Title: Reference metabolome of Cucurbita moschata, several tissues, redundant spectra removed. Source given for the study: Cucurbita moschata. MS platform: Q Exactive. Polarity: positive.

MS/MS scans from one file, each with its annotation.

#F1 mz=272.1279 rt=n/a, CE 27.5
107.0495[4%] <C7H7O+ (C9H11NO2 lost)>
196.1120[3%] <C14H14N+ (C2H4O3 lost)>
197.0833[4%] <C13H11NO+•>
198.0913[9%] <C13H12NO+ (C3H6O2 lost)>
199.0991[11%] <C13H13NO+•>
200.1066[2%] <C13H14NO+ (C3H4O2 lost)>
210.0916[1%] <C14H12NO+ (C2H6O2 lost)>
211.0990[3%] <C14H13NO+•>
212.1068[24%] <C14H14NO+ (C2H4O2 lost)>
213.1145[5%] <C14H15NO+•>
226.1225[7%] <C15H16NO+ (CH2O2 lost)>
254.1173[6%] <C16H16NO2+ (H2O lost)>
257.1046[26%] <C15H15NO3+•>
272.1278[100%] <C16H18NO3+ precursor>
C16H18NO3+; most likely C16H17NO3 as [M+H]+. No structure assigned. Confidence 0.96.

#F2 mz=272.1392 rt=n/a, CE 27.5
57.0708[2%]
91.0547[100%] <C7H7+ (C8H11N3O2 lost)>
176.0817[14%] <C9H10N3O+ (C6H8O lost)>
188.0818[6%] <C10H10N3O+ (C5H8O lost)>
244.1447[5%] <C14H18N3O+ (CO lost)>
C15H18N3O2+; most likely C15H17N3O2 as [M+H]+. No structure assigned. Confidence 0.83.

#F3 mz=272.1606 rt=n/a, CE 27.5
70.0659[55%] <C4H8N+>
81.0706[9%] <C6H9+ (C6H13N3O4 lost)>
83.0610[11%] <C4H7N2+ (C8H15NO4 lost)>
84.0815[8%] <C5H10N+ (C7H12N2O4 lost)>
93.0453[8%] <C5H5N2+ (C7H17NO4 lost)>
95.0609[16%] <C5H7N2+ (C7H15NO4 lost)>
107.0496[9%] <C7H7O+ (C5H15N3O3 lost)>
110.0716[100%] <C5H8N3+ (C7H14O4 lost)>
116.0709[9%] <C5H10NO2+ (C7H12N2O2 lost)>
156.0769[11%] <C6H10N3O2+ (C6H12O2 lost)>
208.1444[12%] <C11H18N3O+ (CH2O2 + H2O lost)>
226.1550[19%] <C11H20N3O2+ (CH2O2 lost)>
254.1497[14%] <C12H20N3O3+ (H2O lost)>
272.1601[64%] <C12H22N3O4+ precursor>
C12H22N3O4+; most likely C12H21N3O4 as [M+H]+. No structure assigned. Class: Carboxylic acids and derivatives. Confidence 0.95.

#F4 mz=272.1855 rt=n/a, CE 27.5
62.0608[12%] <C2H8NO+>
67.0550[8%] <C5H7+>
70.0659[11%] <C4H8N+>
72.0451[18%] <C3H6NO+>
79.0549[10%] <C6H7+ (C8H19NO4 lost)>
81.0705[14%] <C6H9+ (C8H17NO4 lost)>
100.0761[9%] <C5H10NO+ (C9H16O3 lost)>
107.0495[10%] <C7H7O+ (C7H19NO3 lost)>
120.0810[10%] <C8H10N+ (C6H16O4 lost)>
210.1487[39%] <C12H20NO2+ (C2H6O2 lost)>
211.1327[14%] <C12H19O3+ (C2H7NO lost)>
228.1593[90%] <C12H22NO3+ (C2H4O lost)>
254.1750[17%] <C14H24NO3+ (H2O lost)>
272.1855[100%] <C14H26NO4+ precursor>
The ion is C14H26NO4+. Confidence 0.99.

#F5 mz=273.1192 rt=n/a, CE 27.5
70.0659[100%] <C4H8N+>
85.0290[4%]
98.0354[18%] <C3H4N3O+ (C7H13NO4 lost)>
116.0708[23%] <C5H10NO2+ (C5H7N3O3 lost)>
140.0452[5%] <C5H6N3O2+ (C5H11NO3 lost)>
158.0560[23%] <C5H8N3O3+ (C5H9NO2 lost)>
161.0292[3%]
164.0819[8%] <C8H10N3O+ (C2H7NO4 lost)>
196.0717[3%]
210.0873[18%] <C9H12N3O3+ (CH5NO2 lost)>
228.0979[3%]
256.0924[3%]
263.0609[3%]
273.1190[39%] <C10H17N4O5+ precursor>
C10H17N4O5+; most likely C10H16N4O5 as [M+H]+. No structure assigned. Class: Carboxylic acids and derivatives. Confidence 0.92.
Candidates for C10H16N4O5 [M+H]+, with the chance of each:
NC(CCCN=C1NC(=O)C(CC(=O)O)N1)C(=O)O (in silico): 0.21
not listed: 0.79

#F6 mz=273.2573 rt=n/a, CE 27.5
67.0549[36%] <C5H7+>
69.0706[58%] <C5H9+>
81.0705[97%] <C6H9+ (C14H24 lost)>
93.0704[56%] <C7H9+ (C13H24 lost)>
95.0860[100%] <C7H11+ (C13H22 lost)>
105.0702[37%] <C8H9+ (C12H24 lost)>
107.0858[78%] <C8H11+ (C12H22 lost)>
109.1015[65%] <C8H13+ (C12H20 lost)>
121.1013[58%] <C9H13+ (C11H20 lost)>
123.1170[55%] <C9H15+ (C11H18 lost)>
135.1167[40%] <C10H15+ (C10H18 lost)>
149.1325[53%] <C11H17+ (C9H16 lost)>
161.1327[33%] <C12H17+ (C8H16 lost)>
273.2574[99%] <C20H33+ precursor>
The ion is C20H33+. Confidence 1.00.

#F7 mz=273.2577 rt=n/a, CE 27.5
67.0549[42%] <C5H7+>
69.0705[44%] <C5H9+>
81.0704[81%] <C6H9+ (C14H24 lost)>
83.0861[30%] <C6H11+ (C14H22 lost)>
93.0703[41%] <C7H9+ (C13H24 lost)>
95.0861[100%] <C7H11+ (C13H22 lost)>
105.0705[32%] <C8H9+ (C12H24 lost)>
107.0859[56%] <C8H11+ (C12H22 lost)>
109.1015[64%] <C8H13+ (C12H20 lost)>
121.1014[67%] <C9H13+ (C11H20 lost)>
123.1169[52%] <C9H15+ (C11H18 lost)>
149.1327[33%] <C11H17+ (C9H16 lost)>
163.1484[33%] <C12H19+ (C8H14 lost)>
273.2572[91%] <C20H33+ precursor>
The ion is C20H33+. Confidence 1.00.

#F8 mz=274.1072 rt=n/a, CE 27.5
94.0658[3%]
107.0495[100%] <C7H7O+ (C8H9NO3 lost)>
122.0601[3%]
150.0549[67%] <C8H8NO2+ (C7H8O2 lost)>
168.0655[19%] <C8H10NO3+ (C7H6O lost)>
256.0970[2%]
C15H16NO4+; most likely C15H15NO4 as [M+H]+. No structure assigned. Confidence 0.96.

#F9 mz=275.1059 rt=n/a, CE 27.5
61.0115[10%] <C2H5S+>
72.0451[17%] <C3H6NO+>
78.0379[18%] <C2H8NS+ (C9H11NO4 lost)>
81.0342[23%] <C5H5O+ (C6H14N2O3S lost)>
99.0445[100%] <C5H7O2+ (C6H12N2O2S lost)>
102.0376[28%] <C4H8NS+ (C7H11NO4 lost)>
109.0288[12%] <C6H5O2+ (C5H14N2O2S lost)>
109.1015[10%] <C8H13+ (C3H6N2O4S lost)>
127.0391[95%] <C6H7O3+ (C5H12N2OS lost)>
131.0638[15%] <C5H11N2S+ (C6H8O4 lost)>
132.0479[21%] <C5H10NOS+ (C6H9NO3 lost)>
149.0743[95%] <C5H13N2OS+ (C6H6O3 lost)>
198.0761[54%] <C9H12NO4+ (C2H7NS lost)>
275.1060[17%] <C11H19N2O4S+ precursor>
Tentative composition C11H19N2O4S+. Confidence 0.80.

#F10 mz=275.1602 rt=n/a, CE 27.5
56.0502[5%]
70.0659[27%] <C4H8N+>
72.0815[9%] <C4H10N+>
84.0451[50%] <C4H6NO+ (C8H17NO4 lost)>
84.0814[24%] <C5H10N+ (C7H13NO5 lost)>
86.0971[100%] <C5H12N+ (C7H11NO5 lost)>
102.0555[13%] <C4H8NO2+ (C8H15NO3 lost)>
116.0707[10%] <C5H10NO2+ (C7H13NO3 lost)>
120.0808[7%]
128.1071[11%]
129.1023[6%] <C6H13N2O+ (C6H10O4 lost)>
144.0657[31%] <C6H10NO3+ (C6H13NO2 lost)>
162.0762[60%] <C6H12NO4+ (C6H11NO lost)>
275.1599[6%] <C12H23N2O5+ precursor>
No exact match. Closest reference: Leu-Glu, CC(C)CC(N)C(=O)NC(CCC(=O)O)C(=O)O ([M+H]+ 261.1445), shifted by +14.0157 (+CH2). That gives C12H22N2O5 ([M+H]+). The formula is firmer than the structure.

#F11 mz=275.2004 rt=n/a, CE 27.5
55.0551[14%] <C4H7+>
67.0550[21%] <C5H7+>
79.0548[20%] <C6H7+ (C12H20O2 lost)>
81.0705[20%] <C6H9+ (C12H18O2 lost)>
91.0547[38%] <C7H7+ (C11H20O2 lost)>
93.0704[18%] <C7H9+ (C11H18O2 lost)>
95.0860[15%] <C7H11+ (C11H16O2 lost)>
105.0703[51%] <C8H9+ (C10H18O2 lost)>
107.0858[16%] <C8H11+ (C10H16O2 lost)>
119.0857[30%] <C9H11+ (C9H16O2 lost)>
131.0856[15%] <C10H11+ (C8H16O2 lost)>
133.1012[32%] <C10H13+ (C8H14O2 lost)>
147.1167[19%] <C11H15+ (C7H12O2 lost)>
275.2005[100%] <C18H27O2+ precursor>
The ion is C18H27O2+. Class: Fatty Acyls. Confidence 1.00.

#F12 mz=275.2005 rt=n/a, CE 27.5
55.0551[12%] <C4H7+>
67.0550[16%] <C5H7+>
79.0549[18%] <C6H7+ (C12H20O2 lost)>
81.0705[18%] <C6H9+ (C12H18O2 lost)>
91.0547[41%] <C7H7+ (C11H20O2 lost)>
93.0704[16%] <C7H9+ (C11H18O2 lost)>
95.0860[13%] <C7H11+ (C11H16O2 lost)>
105.0702[52%] <C8H9+ (C10H18O2 lost)>
119.0857[36%] <C9H11+ (C9H16O2 lost)>
133.1012[26%] <C10H13+ (C8H14O2 lost)>
145.1011[14%] <C11H13+ (C7H14O2 lost)>
147.1168[26%] <C11H15+ (C7H12O2 lost)>
159.1167[14%] <C12H15+ (C6H12O2 lost)>
275.2005[100%] <C18H27O2+ precursor>
The ion is C18H27O2+. Class: Fatty Acyls. Confidence 1.00.

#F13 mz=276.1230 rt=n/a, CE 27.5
107.0495[100%] <C7H7O+ (C8H11NO3 lost)>
134.0601[17%] <C8H8NO+ (C7H10O3 lost)>
152.0705[45%] <C8H10NO2+ (C7H8O2 lost)>
170.0811[54%] <C8H12NO3+ (C7H6O lost)>
276.1230[5%] <C15H18NO4+ precursor>
C15H18NO4+; most likely C15H17NO4 as [M+H]+. No structure assigned. Confidence 0.94.

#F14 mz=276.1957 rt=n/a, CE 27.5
55.0551[2%]
59.0500[4%] <C3H7O+>
99.0000[2%]
118.0653[18%] <C8H8N+ (C9H18O2 lost)>
126.9946[5%]
132.0808[6%] <C9H10N+ (C8H16O2 lost)>
133.0887[3%]
146.0962[5%] <C10H12N+ (C7H14O2 lost)>
176.1433[73%] <C12H18N+ (C5H8O2 lost)>
181.0163[7%]
208.0271[10%]
276.1956[100%] <C17H26NO2+ precursor>
The ion is C17H26NO2+. Confidence 0.99.

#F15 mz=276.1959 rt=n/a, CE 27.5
55.0551[2%]
59.0500[4%] <C3H7O+>
70.0658[2%]
88.0763[3%]
102.0916[2%]
118.0653[19%] <C8H8N+ (C9H18O2 lost)>
132.0808[4%] <C9H10N+ (C8H16O2 lost)>
146.0961[5%] <C10H12N+ (C7H14O2 lost)>
176.1433[75%] <C12H18N+ (C5H8O2 lost)>
214.2164[6%]
276.1956[100%] <C17H26NO2+ precursor>
The ion is C17H26NO2+. Confidence 0.99.

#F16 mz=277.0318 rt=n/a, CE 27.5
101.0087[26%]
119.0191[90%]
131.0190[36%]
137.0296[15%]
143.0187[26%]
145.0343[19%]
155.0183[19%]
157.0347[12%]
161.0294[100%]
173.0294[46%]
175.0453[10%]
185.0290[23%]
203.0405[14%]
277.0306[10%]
Not annotated.

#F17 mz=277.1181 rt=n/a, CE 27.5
85.0765[3%]
91.0547[8%] <C7H7+ (C7H10N2O4 lost)>
119.0493[23%] <C8H7O+ (C6H10N2O3 lost)>
131.0815[7%] <C5H11N2O2+ (C9H6O2 lost)>
147.0439[100%] <C9H7O2+ (C5H10N2O2 lost)>
277.1180[5%] <C14H17N2O4+ precursor>
C14H17N2O4+; most likely C14H16N2O4 as [M+H]+. No structure assigned. Confidence 0.93.

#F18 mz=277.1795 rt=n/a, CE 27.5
55.0187[16%] <C3H3O+>
55.0551[16%] <C4H7+>
67.0550[28%] <C5H7+>
79.0549[38%] <C6H7+ (C11H18O3 lost)>
81.0706[67%] <C6H9+ (C11H16O3 lost)>
91.0548[25%] <C7H7+ (C10H18O3 lost)>
93.0704[45%] <C7H9+ (C10H16O3 lost)>
95.0860[22%] <C7H11+ (C10H14O3 lost)>
105.0703[17%] <C8H9+ (C9H16O3 lost)>
107.0859[24%] <C8H11+ (C9H14O3 lost)>
109.0651[18%] <C7H9O+ (C10H16O2 lost)>
121.1014[18%] <C9H13+ (C8H12O3 lost)>
135.1169[18%] <C10H15+ (C7H10O3 lost)>
137.0598[100%] <C8H9O2+ (C9H16O lost)>
The ion is C17H25O3+. Confidence 1.00.
Candidates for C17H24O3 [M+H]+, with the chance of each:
shogaol, CCCCCC=CC(=O)CCc1ccc(O)c(OC)c1: 0.31
not listed: 0.69

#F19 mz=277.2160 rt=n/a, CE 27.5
55.0187[43%] <C3H3O+>
55.0551[31%] <C4H7+>
67.0550[41%] <C5H7+>
79.0549[53%] <C6H7+ (C12H22O2 lost)>
81.0705[58%] <C6H9+ (C12H20O2 lost)>
91.0548[35%] <C7H7+ (C11H22O2 lost)>
93.0704[68%] <C7H9+ (C11H20O2 lost)>
95.0860[38%] <C7H11+ (C11H18O2 lost)>
105.0703[25%] <C8H9+ (C10H20O2 lost)>
107.0859[38%] <C8H11+ (C10H18O2 lost)>
111.0807[41%] <C7H11O+ (C11H18O lost)>
121.1013[30%] <C9H13+ (C9H16O2 lost)>
135.1169[32%] <C10H15+ (C8H14O2 lost)>
277.2161[100%] <C18H29O2+ precursor>
The ion is C18H29O2+. Confidence 1.00.

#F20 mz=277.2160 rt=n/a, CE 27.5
55.0551[25%] <C4H7+>
67.0550[47%] <C5H7+>
69.0706[21%] <C5H9+>
79.0549[53%] <C6H7+ (C12H22O2 lost)>
81.0705[46%] <C6H9+ (C12H20O2 lost)>
91.0547[31%] <C7H7+ (C11H22O2 lost)>
93.0704[71%] <C7H9+ (C11H20O2 lost)>
95.0860[30%] <C7H11+ (C11H18O2 lost)>
105.0702[22%] <C8H9+ (C10H20O2 lost)>
107.0859[37%] <C8H11+ (C10H18O2 lost)>
121.1013[27%] <C9H13+ (C9H16O2 lost)>
133.1013[18%] <C10H13+ (C8H16O2 lost)>
135.1169[25%] <C10H15+ (C8H14O2 lost)>
277.2160[100%] <C18H29O2+ precursor>
The ion is C18H29O2+. Confidence 1.00.
